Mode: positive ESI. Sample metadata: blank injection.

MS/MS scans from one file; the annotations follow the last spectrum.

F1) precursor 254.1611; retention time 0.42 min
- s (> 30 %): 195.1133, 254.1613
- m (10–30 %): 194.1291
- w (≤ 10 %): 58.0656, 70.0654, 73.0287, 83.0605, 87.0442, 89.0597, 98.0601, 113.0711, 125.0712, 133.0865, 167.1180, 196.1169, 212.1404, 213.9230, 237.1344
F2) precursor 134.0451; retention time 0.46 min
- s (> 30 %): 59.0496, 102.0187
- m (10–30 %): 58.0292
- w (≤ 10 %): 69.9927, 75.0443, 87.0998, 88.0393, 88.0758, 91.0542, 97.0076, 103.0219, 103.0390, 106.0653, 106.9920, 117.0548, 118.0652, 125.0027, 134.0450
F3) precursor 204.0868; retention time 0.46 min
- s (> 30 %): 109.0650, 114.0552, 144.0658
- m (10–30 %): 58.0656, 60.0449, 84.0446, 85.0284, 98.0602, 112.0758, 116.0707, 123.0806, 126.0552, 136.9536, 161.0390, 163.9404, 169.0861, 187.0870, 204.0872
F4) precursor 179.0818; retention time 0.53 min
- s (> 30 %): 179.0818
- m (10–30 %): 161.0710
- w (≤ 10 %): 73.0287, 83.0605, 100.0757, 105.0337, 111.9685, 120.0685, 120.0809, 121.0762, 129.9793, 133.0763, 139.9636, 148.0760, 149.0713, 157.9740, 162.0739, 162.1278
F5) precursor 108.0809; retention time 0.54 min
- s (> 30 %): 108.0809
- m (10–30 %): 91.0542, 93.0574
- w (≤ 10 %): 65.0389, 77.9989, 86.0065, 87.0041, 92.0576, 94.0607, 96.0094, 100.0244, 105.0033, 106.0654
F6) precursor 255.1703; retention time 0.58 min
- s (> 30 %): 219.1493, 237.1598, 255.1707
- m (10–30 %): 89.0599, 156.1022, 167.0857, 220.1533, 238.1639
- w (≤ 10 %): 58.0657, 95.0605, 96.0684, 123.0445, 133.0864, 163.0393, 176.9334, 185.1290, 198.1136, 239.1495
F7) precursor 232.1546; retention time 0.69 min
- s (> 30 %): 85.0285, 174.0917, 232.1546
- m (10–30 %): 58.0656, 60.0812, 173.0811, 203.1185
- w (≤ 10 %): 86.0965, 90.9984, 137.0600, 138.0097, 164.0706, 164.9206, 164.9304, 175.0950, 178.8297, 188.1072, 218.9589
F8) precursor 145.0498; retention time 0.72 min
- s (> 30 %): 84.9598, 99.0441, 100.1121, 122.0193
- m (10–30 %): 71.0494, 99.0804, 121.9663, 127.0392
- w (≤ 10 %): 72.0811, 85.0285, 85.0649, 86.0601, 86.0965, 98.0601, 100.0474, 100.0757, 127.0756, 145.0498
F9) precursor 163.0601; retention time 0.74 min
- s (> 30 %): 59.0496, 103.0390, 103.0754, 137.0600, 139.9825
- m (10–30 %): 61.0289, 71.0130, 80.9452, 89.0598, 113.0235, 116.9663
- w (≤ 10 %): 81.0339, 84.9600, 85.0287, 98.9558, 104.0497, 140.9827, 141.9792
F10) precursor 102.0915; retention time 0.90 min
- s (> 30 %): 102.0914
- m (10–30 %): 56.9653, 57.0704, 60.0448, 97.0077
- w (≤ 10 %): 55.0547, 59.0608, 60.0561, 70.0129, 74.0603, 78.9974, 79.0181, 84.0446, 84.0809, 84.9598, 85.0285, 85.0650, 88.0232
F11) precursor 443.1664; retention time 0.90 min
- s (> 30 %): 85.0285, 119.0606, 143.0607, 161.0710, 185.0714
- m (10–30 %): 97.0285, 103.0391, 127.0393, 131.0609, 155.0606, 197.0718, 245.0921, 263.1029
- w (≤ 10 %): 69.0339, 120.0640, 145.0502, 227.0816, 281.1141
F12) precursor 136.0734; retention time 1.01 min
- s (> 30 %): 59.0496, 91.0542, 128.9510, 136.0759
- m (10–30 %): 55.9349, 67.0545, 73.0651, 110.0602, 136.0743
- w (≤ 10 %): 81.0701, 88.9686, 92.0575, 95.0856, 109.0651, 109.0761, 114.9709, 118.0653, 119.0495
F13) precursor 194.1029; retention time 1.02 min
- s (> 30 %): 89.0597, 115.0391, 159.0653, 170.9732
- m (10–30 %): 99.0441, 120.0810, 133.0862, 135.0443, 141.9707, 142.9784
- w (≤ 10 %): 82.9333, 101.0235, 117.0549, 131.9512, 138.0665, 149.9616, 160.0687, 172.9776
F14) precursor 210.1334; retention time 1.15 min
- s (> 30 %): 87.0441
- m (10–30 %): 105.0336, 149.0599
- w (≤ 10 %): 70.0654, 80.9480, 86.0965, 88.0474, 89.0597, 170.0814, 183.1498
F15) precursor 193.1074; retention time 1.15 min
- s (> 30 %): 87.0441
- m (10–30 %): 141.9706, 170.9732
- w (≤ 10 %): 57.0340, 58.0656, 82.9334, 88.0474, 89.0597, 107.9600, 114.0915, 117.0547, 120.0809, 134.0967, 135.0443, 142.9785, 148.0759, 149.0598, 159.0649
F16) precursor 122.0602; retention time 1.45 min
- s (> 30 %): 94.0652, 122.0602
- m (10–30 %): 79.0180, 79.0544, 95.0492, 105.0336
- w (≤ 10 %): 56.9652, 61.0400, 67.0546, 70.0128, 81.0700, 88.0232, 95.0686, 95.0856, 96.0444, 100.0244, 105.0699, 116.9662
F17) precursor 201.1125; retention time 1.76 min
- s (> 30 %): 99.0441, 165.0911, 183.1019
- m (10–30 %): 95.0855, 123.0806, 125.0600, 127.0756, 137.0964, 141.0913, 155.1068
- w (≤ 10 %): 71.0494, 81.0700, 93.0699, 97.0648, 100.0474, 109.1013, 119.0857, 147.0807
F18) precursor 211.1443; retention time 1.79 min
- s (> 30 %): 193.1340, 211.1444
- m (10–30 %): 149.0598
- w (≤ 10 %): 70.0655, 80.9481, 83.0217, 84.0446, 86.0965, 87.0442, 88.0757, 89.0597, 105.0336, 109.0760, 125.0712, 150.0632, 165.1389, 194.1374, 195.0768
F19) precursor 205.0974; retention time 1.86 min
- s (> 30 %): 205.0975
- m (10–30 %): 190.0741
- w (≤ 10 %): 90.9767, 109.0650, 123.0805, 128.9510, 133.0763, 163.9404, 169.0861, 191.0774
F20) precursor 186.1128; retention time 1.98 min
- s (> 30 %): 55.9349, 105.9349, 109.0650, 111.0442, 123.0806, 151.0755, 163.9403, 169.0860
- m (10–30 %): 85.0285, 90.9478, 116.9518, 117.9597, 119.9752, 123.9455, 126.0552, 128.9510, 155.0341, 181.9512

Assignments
F1 (254.1611): Ion formula C11H20N5O2+; adduct and structure open. Likely class: Carboxylic acids and derivatives.
Peak formulas, by exact mass: 58.0656 C3H8N+; 73.0287 C3H5O2+; 83.0605 C4H7N2+; 125.0712 C6H9N2O+; 167.1180 C9H15N2O+; 194.1291 C10H16N3O+; 195.1133 C10H15N2O2+; 237.1344 C11H17N4O2+; 254.1613 C11H20N5O2+ (precursor)
F2 (134.0451): C4H8NO4+; most likely C4H7NO4 as [M+H]+. No structure assigned.
Peak formulas, by exact mass: 58.0292 C2H4NO+; 59.0496 C3H7O+; 69.9927 C2NO2+; 75.0443 C3H7O2+; 102.0187 C3H4NO3+; 134.0450 C4H8NO4+ (precursor)
F3 (204.0868): Ion formula C8H14NO5+; adduct and structure open.
Ranked candidates for C8H13NO5 [M+H]+: N2-Acetyl-aminoadipate, CC(=O)NC(CCCC(=O)O)C(=O)O: 15%; other: 85%
Peak formulas, by exact mass: 58.0656 C3H8N+; 60.0449 C2H6NO+; 84.0446 C4H6NO+; 85.0284 C4H5O2+; 98.0602 C5H8NO+; 109.0650 C7H9O+; 112.0758 C6H10NO+; 114.0552 C5H8NO2+; 116.0707 C5H10NO2+; 126.0552 C6H8NO2+; 144.0658 C6H10NO3+; 204.0872 C8H14NO5+ (precursor)
F4 (179.0818): Ion formula C9H11N2O2+; adduct and structure open.
Peak formulas, by exact mass: 73.0287 C3H5O2+; 83.0605 C4H7N2+; 105.0337 C7H5O+; 120.0685 C7H8N2+•; 120.0809 C8H10N+; 121.0762 C7H9N2+; 133.0763 C8H9N2+; 149.0713 C8H9N2O+; 161.0710 C9H9N2O+; 179.0818 C9H11N2O2+ (precursor)
F5 (108.0809): C7H10N+; most likely C7H9N as [M+H]+. No structure assigned. Likely class: Benzene and substituted derivatives.
Ranked candidates for C7H9N [M+H]+: 4-Methylaniline, Cc1ccc(N)cc1: 19%; o-Toluidine, Cc1ccccc1N: 15%; other: 66%
Peak formulas, by exact mass: 65.0389 C5H5+; 91.0542 C7H7+; 93.0574 C6H7N+•; 108.0809 C7H10N+ (precursor)
F6 (255.1703): C13H23N2O3+; most likely C13H22N2O3 as [M+H]+. No structure assigned.
Peak formulas, by exact mass: 58.0657 C3H8N+; 95.0605 C5H7N2+; 123.0445 C7H7O2+; 156.1022 C8H14NO2+; 185.1290 C9H17N2O2+; 198.1136 C10H16NO3+; 219.1493 C13H19N2O+; 237.1598 C13H21N2O2+; 255.1707 C13H23N2O3+ (precursor)
F7 (232.1546): Fragments are those of a acylcarnitine. Mass fits CAR 4:0, C11H21NO4, as [M+H]+. The spectrum gives chain length, not branching or attachment site.
Peak formulas, by exact mass: 58.0656 C3H8N+; 60.0812 C3H10N+; 85.0285 C4H5O2+; 86.0965 C5H12N+; 137.0600 C8H9O2+; 173.0811 C8H13O4+; 232.1546 C11H22NO4+ (precursor)
F8 (145.0498): Ion formula C6H9O4+; adduct and structure open.
Peak formulas, by exact mass: 71.0494 C4H7O+; 85.0285 C4H5O2+; 99.0441 C5H7O2+; 127.0392 C6H7O3+; 145.0498 C6H9O4+ (precursor)
F9 (163.0601): Ion formula C6H11O5+; adduct and structure open. Confidence 0.98.
Peak formulas, by exact mass: 59.0496 C3H7O+; 61.0289 C2H5O2+; 71.0130 C3H3O2+; 81.0339 C5H5O+; 85.0287 C4H5O2+; 89.0598 C4H9O2+; 103.0390 C4H7O3+; 113.0235 C5H5O3+
F10 (102.0915): Ion formula C5H12NO+; adduct and structure open.
Peak formulas, by exact mass: 55.0547 C4H7+; 57.0704 C4H9+; 60.0448 C2H6NO+; 74.0603 C3H8NO+; 84.0809 C5H10N+; 85.0650 C5H9O+; 102.0914 C5H12NO+ (precursor)
F11 (443.1664): C19H27N2O10+; most likely C19H26N2O10 as [M+H]+. No structure assigned. Likely class: Benzene and substituted derivatives. Confidence 0.98.
Ranked candidates for C19H26N2O10 [M+H]+: N#Cc1ccc(NC2OC(CO)C(OC3OC(CO)C(O)C(O)C3O)C(O)C2O)cc1 (in silico): 17%; other: 83%
Peak formulas, by exact mass: 69.0339 C4H5O+; 85.0285 C4H5O2+; 97.0285 C5H5O2+; 103.0391 C4H7O3+; 119.0606 C7H7N2+; 127.0393 C6H7O3+; 131.0609 C8H7N2+; 143.0607 C9H7N2+; 145.0502 C6H9O4+; 155.0606 C10H7N2+; 161.0710 C9H9N2O+; 185.0714 C11H9N2O+; 197.0718 C12H9N2O+; 227.0816 C13H11N2O2+; 245.0921 C13H13N2O3+; 263.1029 C13H15N2O4+; 281.1141 C13H17N2O5+
F12 (136.0734): Ion formula C8H10NO+; adduct and structure open.
Peak formulas, by exact mass: 59.0496 C3H7O+; 67.0545 C5H7+; 81.0701 C6H9+; 91.0542 C7H7+; 109.0651 C7H9O+; 110.0602 C6H8NO+; 118.0653 C8H8N+; 119.0495 C8H7O+; 136.0743 C8H10NO+ (precursor); 136.0759 C8H10NO+ (precursor)
F13 (194.1029): C7H16NO5+; most likely C7H12O5 as [M+NH4]+. No structure assigned.
Peak formulas, by exact mass: 89.0597 C4H9O2+; 99.0441 C5H7O2+; 101.0235 C4H5O3+; 115.0391 C5H7O3+; 117.0549 C5H9O3+; 133.0862 C6H13O3+; 159.0653 C7H11O4+
F14 (210.1334): C8H20NO5+; most likely C8H16O5 as [M+NH4]+. No structure assigned.
Ranked candidates for C8H16O5 [M+NH4]+: 2-[2-(2-hydroxyethoxy)ethoxy]ethyl acetate, CC(=O)OCCOCCOCCO: 36%; other: 64%
Peak formulas, by exact mass: 87.0441 C4H7O2+; 89.0597 C4H9O2+; 105.0336 C7H5O+
F15 (193.1074): C8H17O5+; most likely C8H16O5 as [M+H]+. No structure assigned. Confidence 0.94.
Peak formulas, by exact mass: 87.0441 C4H7O2+; 89.0597 C4H9O2+; 117.0547 C5H9O3+; 159.0649 C7H11O4+
F16 (122.0602): Ion formula C7H8NO+; adduct and structure open.
Ranked candidates: Benzamide, NC(=O)c1ccccc1 as [M+H]+: 15%; Gabaculine, NC1C=CC=C(C(=O)O)C1 as [M+H-H2O]+: 7%; NC=C1C=CC=CC1=O as [M+H]+: 3%; 6-aminocyclohexa-1,3-diene-1-carboxylic acid, NC1CC=CC=C1C(=O)O as [M+H-H2O]+: 3%; other: 72%
Peak formulas, by exact mass: 79.0180 C5H3O+; 79.0544 C6H7+; 94.0652 C6H8N+; 95.0492 C6H7O+; 96.0444 C5H6NO+; 105.0336 C7H5O+; 122.0602 C7H8NO+ (precursor)
F17 (201.1125): Ion formula C10H17O4+; adduct and structure open.
Peak formulas, by exact mass: 71.0494 C4H7O+; 81.0700 C6H9+; 93.0699 C7H9+; 95.0855 C7H11+; 97.0648 C6H9O+; 99.0441 C5H7O2+; 109.1013 C8H13+; 119.0857 C9H11+; 123.0806 C8H11O+; 125.0600 C7H9O2+; 127.0756 C7H11O2+; 137.0964 C9H13O+; 141.0913 C8H13O2+; 147.0807 C10H11O+; 155.1068 C9H15O2+; 165.0911 C10H13O2+; 183.1019 C10H15O3+
F18 (211.1443): C11H19N2O2+; most likely C11H18N2O2 as [M+H]+. No structure assigned. Confidence 0.91.
Ranked candidates for C11H18N2O2 [M+H]+: 8-(1H-imidazol-5-yl)octanoic acid, O=C(O)CCCCCCCc1cnc[nH]1: 38%; other: 62%
Peak formulas, by exact mass: 70.0655 C4H8N+; 86.0965 C5H12N+; 88.0757 C4H10NO+; 105.0336 C7H5O+; 165.1389 C10H17N2+; 193.1340 C11H17N2O+; 211.1444 C11H19N2O2+ (precursor)
F19 (205.0974): C11H13N2O2+; most likely C11H12N2O2 as [M+H]+. No structure assigned.
Peak formulas, by exact mass: 109.0650 C7H9O+; 133.0763 C8H9N2+; 190.0741 C10H10N2O2+•; 205.0975 C11H13N2O2+ (precursor)
F20 (186.1128): Ion formula C9H16NO3+; adduct and structure open. Confidence 0.93.
Peak formulas, by exact mass: 85.0285 C4H5O2+; 109.0650 C7H9O+; 111.0442 C6H7O2+; 123.0806 C8H11O+; 151.0755 C9H11O2+; 169.0860 C9H13O3+
